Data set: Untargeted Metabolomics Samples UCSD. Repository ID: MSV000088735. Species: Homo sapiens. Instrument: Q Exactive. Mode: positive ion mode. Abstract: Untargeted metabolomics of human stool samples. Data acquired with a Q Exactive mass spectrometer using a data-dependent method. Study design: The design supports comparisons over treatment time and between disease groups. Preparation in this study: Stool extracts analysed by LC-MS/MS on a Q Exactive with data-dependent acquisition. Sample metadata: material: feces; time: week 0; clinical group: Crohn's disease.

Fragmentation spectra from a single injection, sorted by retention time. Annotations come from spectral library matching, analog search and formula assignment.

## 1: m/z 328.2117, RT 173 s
#1 60.0812 = 162 C3H10N+
#2 69.0702 = 77 C5H9+
#3 85.0285 = 1000 C4H5O2+
#4 107.0856 = 368 C8H11+
#5 121.1015 = 58 C9H13+
#6 149.0962 = 223 C10H13O+
#7 167.1067 = 132 C10H15O2+
#8 211.0966 = 61 C11H15O4+
#9 269.1385 = 55 C14H21O5+
#10 328.2116 = 982 C17H30NO5+ (precursor)
Call: Level 3: CAR 10:2;O | C17H29NO5 | [M+H]+. Only the carbons, unsaturation and extra oxygens of the chain are known.

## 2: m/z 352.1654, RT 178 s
#1 120.0809 = 152 C8H10N+ phenylalanine immonium
#2 130.0653 = 337 C9H8N+ indolylmethyl (quinolinium)
#3 132.0809 = 248 C9H10N+
#4 144.0809 = 392 C10H10N+
#5 146.0601 = 83 C9H8NO+
#6 159.0916 = 1000 C10H11N2+ tryptophan immonium
#7 160.0949 = 111
#8 170.0600 = 195 C11H8NO+
#9 335.1388 = 366 C20H19N2O3+
#10 336.1422 = 88
Call: C20H21N3O3, seen as [M+H]+. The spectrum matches Trp-Phe, NC(Cc1c[nH]c2ccccc12)C(=O)NC(Cc1ccccc1)C(=O)O (MSI level 2).

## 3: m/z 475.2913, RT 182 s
#1 70.0654 = 841 C4H8N+
#2 72.0810 = 136 C4H10N+
#3 120.0809 = 234 C8H10N+
#4 219.1491 = 95 C13H19N2O+
#5 229.1546 = 1000 C11H21N2O3+
#6 230.1581 = 115
Call: Composition C25H39N4O5+; not identified further. Likely class: Polypeptides. Confidence 1.00.

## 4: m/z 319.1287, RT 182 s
#1 227.1179 = 99 C14H15N2O+
#2 241.0971 = 95 C14H13N2O2+
#3 255.1127 = 1000 C15H15N2O2+
#4 256.0968 = 462 C15H14NO3+
#5 256.1160 = 147
#6 283.1075 = 207 C16H15N2O3+
#7 301.1180 = 442 C16H17N2O4+
#8 302.1024 = 567 C16H16NO5+
#9 302.1214 = 95
#10 303.1059 = 127
Call: C16H19N2O5+; most likely C16H18N2O5 as [M+H]+. No structure assigned. Confidence 0.89.
Structure candidates for C16H18N2O5 [M+H]+, most likely first: C=CC1=C(C)C(=O)NC1=CC1(O)NC(=O)C(CCC(=O)O)=C1C 0.16; C=CC1=C(C)C(=O)NC1(O)C=C1NC(=O)C(CCC(=O)O)=C1C 0.15; C=CC1=C(C)C(O)(C=C2NC(=O)C(CCC(=O)O)=C2C)NC1=O 0.12; C=CC1=C(C)C(=CC2(O)NC(=O)C(CCC(=O)O)=C2C)NC1=O 0.12; none of these 0.45

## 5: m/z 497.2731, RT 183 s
#1 70.0654 = 199 C4H8N+
#2 86.0965 = 107 C5H12N+
#3 138.0528 = 200 C5H9NNaO2+
#4 198.0527 = 109 C10H9NNaO2+
#5 229.1546 = 319 C11H21N2O3+
#6 287.1364 = 613 C14H20N2NaO3+
#7 288.1400 = 91
#8 384.1891 = 804 C19H27N3NaO4+
#9 385.1926 = 157
#10 497.2731 = 1000 C25H38N4NaO5+ (precursor)
Call: C25H38N4NaO5+; most likely C25H38N4O5 as [M+Na]+. No structure assigned. Likely class: Polypeptides. Confidence 0.98.
Structure candidates for C25H38N4O5 [M+Na]+, most likely first: CCC(C)C(NC(=O)C1CCCN1C(=O)C(Cc1ccccc1)NC(=O)C(N)C(C)C)C(=O)O (in silico) 0.07; CC(C)CC(NC(=O)C1CCCN1C(=O)C(Cc1ccccc1)NC(=O)C(N)C(C)C)C(=O)O (in silico) 0.06; none of these 0.87

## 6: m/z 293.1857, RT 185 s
#1 86.0965 = 213 C5H12N+
#2 120.0809 = 1000 C8H10N+
#3 121.0842 = 79
#4 146.1177 = 343 C7H16NO2+
#5 293.1857 = 44 C16H25N2O3+ (precursor)
Call: C16H25N2O3+; most likely C16H24N2O3 as [M+H]+. No structure assigned. Likely class: Carboxylic acids and derivatives. Confidence 0.99.
Structure candidates for C16H24N2O3 [M+H]+, most likely first: COC(=O)C(CC(C)C)NC(=O)C(N)Cc1ccccc1 0.46; COC(=O)C(Cc1ccccc1)NC(=O)C(N)CC(C)C 0.07; CCC(C)C(NC(=O)C(N)Cc1ccccc1)C(=O)OC (in silico) 0.03; none of these 0.44

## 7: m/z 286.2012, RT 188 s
#1 60.0812 = 107 C3H10N+
#2 85.0285 = 1000 C4H5O2+
#3 86.0318 = 41
#4 97.1012 = 51 C7H13+
#5 227.1277 = 130 C12H19O4+
#6 286.2011 = 503 C15H28NO4+ (precursor)
Call: Composition C15H28NO4+; not identified further. Likely class: Fatty Acyls. Confidence 1.00.

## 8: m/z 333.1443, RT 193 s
#1 132.0809 = 106 C9H10N+
#2 144.0809 = 147 C10H10N+
#3 159.0916 = 405 C10H11N2+
#4 170.0601 = 124 C11H8NO+
#5 255.1126 = 1000 C15H15N2O2+
#6 256.1161 = 154
#7 283.1076 = 154 C16H15N2O3+
#8 301.1181 = 511 C16H17N2O4+
#9 302.1212 = 112
#10 315.1699 = 110
Call: C17H21N2O5+; most likely C17H20N2O5 as [M+H]+. No structure assigned. Likely class: Carboxylic acids and derivatives. Confidence 0.76.

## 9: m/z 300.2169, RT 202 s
#1 60.0812 = 106 C3H10N+
#2 69.0701 = 109 C5H9+
#3 85.0284 = 1000 C4H5O2+
#4 89.0597 = 44
#5 111.1169 = 97 C8H15+
#6 139.1119 = 157 C9H15O+
#7 241.0970 = 54
#8 241.1432 = 173 C13H21O4+
#9 255.1122 = 54
#10 300.2166 = 452 C16H30NO4+ (precursor)
Call: [M+H]+ of CAR 9:1, C16H29NO4 (rule-based lipid annotation). The chain is known only by its carbons and double bonds.

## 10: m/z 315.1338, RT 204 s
#1 218.0811 = 105 C12H12NO3+
#2 227.1175 = 65 C14H15N2O+
#3 241.0970 = 191 C14H13N2O2+
#4 255.1125 = 200 C15H15N2O2+
#5 256.0967 = 198 C15H14NO3+
#6 283.1074 = 320 C16H15N2O3+
#7 287.1384 = 129 C16H19N2O3+
#8 297.1234 = 65 C17H17N2O3+
#9 300.1100 = 72 C16H16N2O4+•
#10 315.1336 = 1000 C17H19N2O4+ (precursor)
Call: C17H19N2O4+; most likely C17H18N2O4 as [M+H]+. No structure assigned. Confidence 0.86.
Structure candidates for C17H18N2O4 [M+H]+, most likely first: DMCM, CCc1c(C(=O)OC)ncc2[nH]c3cc(OC)c(OC)cc3c12 0.28; C=CC1=C(C)C(=O)NC1=Cc1[nH]c(C=O)c(CCC(=O)O)c1C 0.06; C=CC1=C(C)C(=Cc2[nH]c(C=O)c(CCC(=O)O)c2C)NC1=O 0.05; none of these 0.61

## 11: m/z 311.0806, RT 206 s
#1 85.0284 = 590
#2 92.0494 = 118 C6H6N+
#3 108.0444 = 292 C6H6NO+
#4 121.1012 = 48
#5 156.0114 = 591 C6H6NO2S+
#6 156.0767 = 685 C6H10N3O2+
#7 157.0148 = 48
#8 218.0229 = 103 C6H8N3O4S+
#9 245.1031 = 168 C12H13N4O2+
#10 311.0806 = 1000 C12H15N4O4S+ (precursor)
Call: [M+H]+ of C12H14N4O4S. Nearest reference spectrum Sulfadimethoxine, COc1cc(NS(=O)(=O)c2ccc(N)cc2)nc(OC)n1; the fit is partial, so an isomer is as likely. Ambiguous: Sulfadoxine (COc1ncnc(NS(=O)(=O)c2ccc(N)cc2)c1OC) fits too. Compound class: Benzene and substituted derivatives.

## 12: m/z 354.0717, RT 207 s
#1 107.0855 = 119
#2 110.0601 = 609 C6H8NO+
#3 126.0551 = 576 C6H8NO2+
#4 133.1013 = 126
#5 138.0552 = 931 C7H8NO2+
#6 156.0655 = 214
#7 170.0270 = 632 C7H8NO2S+
#8 185.0523 = 229 C8H7F2N2O+
#9 321.0915 = 102 C15H13F2N3O3+•
#10 354.0716 = 1000 C15H14F2N3O3S+ (precursor)
Call: [M+H]+ of C15H13F2N3O3S. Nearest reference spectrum 4'-O-Demethyl pantoprazole sulfide, c1cc(=O)c(OC)c(CSc2nc3ccc(OC(F)F)cc3[nH]2)[nH]1; the fit is partial, so an isomer is as likely.
